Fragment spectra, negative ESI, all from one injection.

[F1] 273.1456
{"mz_array": [98.025,130.087,143.119,229.119,273.148], "intensity_array": [0.08,0.73,1.00,0.93,0.11], "assignment": ["C4H4NO2-","C6H12NO2-","C7H15N2O-","C10H17N2O4- loss of C2H4O","C12H21N2O5- precursor"]}
Ion C12H21N2O5-, likely [M-H]- of C12H22N2O5; structure open. Class: Carboxylic acids and derivatives.
Chance of each structure for C12H22N2O5 [M-H]-: 0.07 CCC(C)C(NC(=O)C(NC(C)=O)C(C)O)C(=O)O (in silico); 0.03 CC(=O)NC(C(=O)NC(CC(C)C)C(=O)O)C(C)O (in silico); 0.90 something else

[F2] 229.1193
{"mz_array": [74.025,130.087,143.119,185.129,229.119], "intensity_array": [0.14,0.49,1.00,0.12,0.66], "assignment": ["C2H4NO2-","C6H12NO2- loss of C4H5NO2","C7H15N2O- loss of C3H2O3","C9H17N2O2- loss of CO2","C10H17N2O4- precursor"]}
Composition C10H17N2O4-; not identified further. Class: Carboxylic acids and derivatives. May be an in-source fragment.

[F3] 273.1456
{"mz_array": [130.087,143.119,185.130,229.120,273.147], "intensity_array": [0.38,0.33,0.07,1.00,0.14], "assignment": ["C6H12NO2-","C7H15N2O-","C9H17N2O2- loss of C3H4O3","C10H17N2O4- loss of C2H4O","C12H21N2O5- precursor"]}
Ion C12H21N2O5-, likely [M-H]- of C12H22N2O5; structure open. Class: Carboxylic acids and derivatives.
Chance of each structure for C12H22N2O5 [M-H]-: 0.07 CCC(C)C(NC(=O)C(NC(C)=O)C(C)O)C(=O)O (in silico); 0.03 CC(=O)NC(C(=O)NC(CC(C)C)C(=O)O)C(C)O (in silico); 0.90 something else

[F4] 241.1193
{"mz_array": [70.030,82.030,84.045,111.033,112.040,127.051,130.087,141.103,197.130,241.120], "intensity_array": [0.05,0.29,0.03,0.02,0.05,0.04,0.10,0.19,0.50,1.00], "assignment": ["C3H4NO-","C4H4NO-","C4H6NO-","","C5H6NO2-","C5H7N2O2-","C6H12NO2-","C7H13N2O-","C10H17N2O2- loss of CO2","C11H17N2O4- precursor"]}
Composition C11H17N2O4-; not identified further. Class: Carboxylic acids and derivatives.

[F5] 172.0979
{"mz_array": [88.040,116.072,130.087,172.098], "intensity_array": [0.29,1.00,0.24,0.54], "assignment": ["C3H6NO2- loss of C5H8O","C5H10NO2- loss of C3H4O","C6H12NO2- loss of C2H2O","C8H14NO3- precursor"]}
Ion C8H14NO3-, likely [M-H]- of C8H15NO3; structure open. Class: Carboxylic acids and derivatives.
Chance of each structure for C8H15NO3 [M-H]-: 0.14 3-methyl-2-(propanoylamino)butanoic acid, CCC(=O)NC(C(=O)O)C(C)C; 0.86 something else

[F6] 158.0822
{"mz_array": [73.884,114.093,130.087,158.082], "intensity_array": [0.01,0.22,0.08,1.00], "assignment": ["","C6H12NO- loss of CO2","C6H12NO2- loss of CO","C7H12NO3- precursor"]}
Composition C7H12NO3-; not identified further.

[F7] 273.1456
{"mz_array": [130.087,143.119,185.129,229.119,273.148], "intensity_array": [0.36,0.32,0.08,1.00,0.14], "assignment": ["C6H12NO2-","C7H15N2O-","C9H17N2O2- loss of C3H4O3","C10H17N2O4- loss of C2H4O","C12H21N2O5- precursor"]}
Ion C12H21N2O5-, likely [M-H]- of C12H22N2O5; structure open. Class: Carboxylic acids and derivatives.
Chance of each structure for C12H22N2O5 [M-H]-: 0.07 CCC(C)C(NC(=O)C(NC(C)=O)C(C)O)C(=O)O (in silico); 0.03 CC(=O)NC(C(=O)NC(CC(C)C)C(=O)O)C(C)O (in silico); 0.90 something else

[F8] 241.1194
{"mz_array": [82.030,112.041,127.051,130.088,141.104,173.102,197.130,241.120], "intensity_array": [0.06,0.02,0.02,0.04,0.06,0.04,0.52,1.00], "assignment": ["C4H4NO-","","C5H7N2O2-","C6H12NO2-","C7H13N2O-","","C10H17N2O2- loss of CO2","C11H17N2O4- precursor"]}
Composition C11H17N2O4-; not identified further. Class: Carboxylic acids and derivatives.

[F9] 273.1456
{"mz_array": [112.986,131.071,158.082,159.085,226.070,241.119,242.123,243.135,273.146], "intensity_array": [0.02,0.09,1.00,0.08,0.03,0.36,0.04,0.03,0.05], "assignment": ["","C6H11O3-","C7H12NO3-","","","C11H17N2O4- loss of CH4O","","","C12H21N2O5- precursor"]}
Tentative composition C12H21N2O5-.

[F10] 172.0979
{"mz_array": [88.040,116.072,130.087,172.098], "intensity_array": [0.32,1.00,0.20,0.56], "assignment": ["C3H6NO2- loss of C5H8O","C5H10NO2- loss of C3H4O","C6H12NO2- loss of C2H2O","C8H14NO3- precursor"]}
Ion C8H14NO3-, likely [M-H]- of C8H15NO3; structure open. Class: Carboxylic acids and derivatives.
Chance of each structure for C8H15NO3 [M-H]-: 0.14 3-methyl-2-(propanoylamino)butanoic acid, CCC(=O)NC(C(=O)O)C(C)C; 0.86 something else

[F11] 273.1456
{"mz_array": [74.025,143.119,229.119,273.146], "intensity_array": [0.38,0.30,1.00,0.57], "assignment": ["C2H4NO2-","C7H15N2O-","C10H17N2O4- loss of C2H4O","C12H21N2O5- precursor"]}
Ion C12H21N2O5-, likely [M-H]- of C12H22N2O5; structure open. Class: Carboxylic acids and derivatives.
Chance of each structure for C12H22N2O5 [M-H]-: 0.07 CC(=O)NC(CC(C)C)C(=O)NC(C(=O)O)C(C)O (in silico); 0.04 CCC(C)C(NC(C)=O)C(=O)NC(C(=O)O)C(C)O (in silico); 0.03 2-(6-acetamidohexanoylamino)-3-hydroxybutanoic acid, CC(=O)NCCCCCC(=O)NC(C(=O)O)C(C)O; 0.86 something else

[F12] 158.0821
{"mz_array": [112.077,114.092,130.087,156.066,158.082], "intensity_array": [0.01,0.23,0.06,0.01,1.00], "assignment": ["","C6H12NO- loss of CO2","C6H12NO2- loss of CO","","C7H12NO3- precursor"]}
Composition C7H12NO3-; not identified further. Class: Carboxylic acids and derivatives.

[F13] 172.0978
{"mz_array": [88.040,116.072,130.087,172.098], "intensity_array": [0.29,1.00,0.22,0.55], "assignment": ["C3H6NO2- loss of C5H8O","C5H10NO2- loss of C3H4O","C6H12NO2- loss of C2H2O","C8H14NO3- precursor"]}
Ion C8H14NO3-, likely [M-H]- of C8H15NO3; structure open. Class: Carboxylic acids and derivatives.
Chance of each structure for C8H15NO3 [M-H]-: 0.14 3-methyl-2-(propanoylamino)butanoic acid, CCC(=O)NC(C(=O)O)C(C)C; 0.86 something else

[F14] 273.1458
{"mz_array": [98.025,130.087,143.119,185.130,229.120,273.148], "intensity_array": [0.04,0.37,0.38,0.07,1.00,0.13], "assignment": ["","C6H12NO2-","C7H15N2O-","C9H17N2O2- loss of C3H4O3","C10H17N2O4- loss of C2H4O","C12H21N2O5- precursor"]}
Ion C12H21N2O5-, likely [M-H]- of C12H22N2O5; structure open. Class: Carboxylic acids and derivatives.
Chance of each structure for C12H22N2O5 [M-H]-: 0.07 CCC(C)C(NC(=O)C(NC(C)=O)C(C)O)C(=O)O (in silico); 0.03 CC(=O)NC(C(=O)NC(CC(C)C)C(=O)O)C(C)O (in silico); 0.90 something else

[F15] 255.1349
{"mz_array": [114.056,140.072,211.145,255.135], "intensity_array": [1.00,0.25,0.20,0.54], "assignment": ["C5H8NO2-","C7H10NO2-","C11H19N2O2- loss of CO2","C12H19N2O4- precursor"]}
Composition C12H19N2O4-; not identified further. Class: Carboxylic acids and derivatives.

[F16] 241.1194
{"mz_array": [82.030,112.040,114.056,126.056,126.092,130.087,141.103,197.130,241.120], "intensity_array": [0.07,0.02,0.03,0.02,0.01,0.03,0.06,0.58,1.00], "assignment": ["C4H4NO-","","C5H8NO2-","","","C6H12NO2-","C7H13N2O-","C10H17N2O2- loss of CO2","C11H17N2O4- precursor"]}
Composition C11H17N2O4-; not identified further. Class: Carboxylic acids and derivatives.

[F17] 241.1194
{"mz_array": [82.030,130.087,141.103,197.130,241.119], "intensity_array": [0.30,0.13,0.18,0.51,1.00], "assignment": ["C4H4NO-","C6H12NO2-","C7H13N2O-","C10H17N2O2- loss of CO2","C11H17N2O4- precursor"]}
Ion C11H17N2O4-, likely [M-H]- of C11H18N2O4; structure open. Class: Carboxylic acids and derivatives.
Chance of each structure for C11H18N2O4 [M-H]-: 0.41 Pyroglutamylleucine, CC(C)CC(NC(=O)C1CCC(=O)N1)C(=O)O; 0.28 PyroglutamylIsoleucine, CCC(C)C(NC(=O)C1CCC(=O)N1)C(=O)O; 0.05 2-[(5-oxopyrrolidine-2-carbonyl)amino]hexanoic acid, CCCCC(NC(=O)C1CCC(=O)N1)C(=O)O; 0.26 something else

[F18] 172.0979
{"mz_array": [88.040,116.072,130.087,172.098], "intensity_array": [0.38,1.00,0.23,0.40], "assignment": ["C3H6NO2- loss of C5H8O","C5H10NO2- loss of C3H4O","C6H12NO2- loss of C2H2O","C8H14NO3- precursor"]}
Ion C8H14NO3-, likely [M-H]- of C8H15NO3; structure open. Class: Carboxylic acids and derivatives.
Chance of each structure for C8H15NO3 [M-H]-: 0.14 3-methyl-2-(propanoylamino)butanoic acid, CCC(=O)NC(C(=O)O)C(C)C; 0.86 something else

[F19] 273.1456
{"mz_array": [74.025,143.119,229.119,273.146], "intensity_array": [0.37,0.29,1.00,0.53], "assignment": ["C2H4NO2-","C7H15N2O-","C10H17N2O4- loss of C2H4O","C12H21N2O5- precursor"]}
Ion C12H21N2O5-, likely [M-H]- of C12H22N2O5; structure open. Class: Carboxylic acids and derivatives.
Chance of each structure for C12H22N2O5 [M-H]-: 0.07 CC(=O)NC(CC(C)C)C(=O)NC(C(=O)O)C(C)O (in silico); 0.04 CCC(C)C(NC(C)=O)C(=O)NC(C(=O)O)C(C)O (in silico); 0.03 2-(6-acetamidohexanoylamino)-3-hydroxybutanoic acid, CC(=O)NCCCCCC(=O)NC(C(=O)O)C(C)O; 0.86 something else

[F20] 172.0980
{"mz_array": [88.040,116.072,130.088,172.098], "intensity_array": [0.30,1.00,0.27,0.59], "assignment": ["C3H6NO2- loss of C5H8O","C5H10NO2- loss of C3H4O","C6H12NO2- loss of C2H2O","C8H14NO3- precursor"]}
Ion C8H14NO3-, likely [M-H]- of C8H15NO3; structure open. Class: Carboxylic acids and derivatives.
Chance of each structure for C8H15NO3 [M-H]-: 0.14 3-methyl-2-(propanoylamino)butanoic acid, CCC(=O)NC(C(=O)O)C(C)C; 0.86 something else
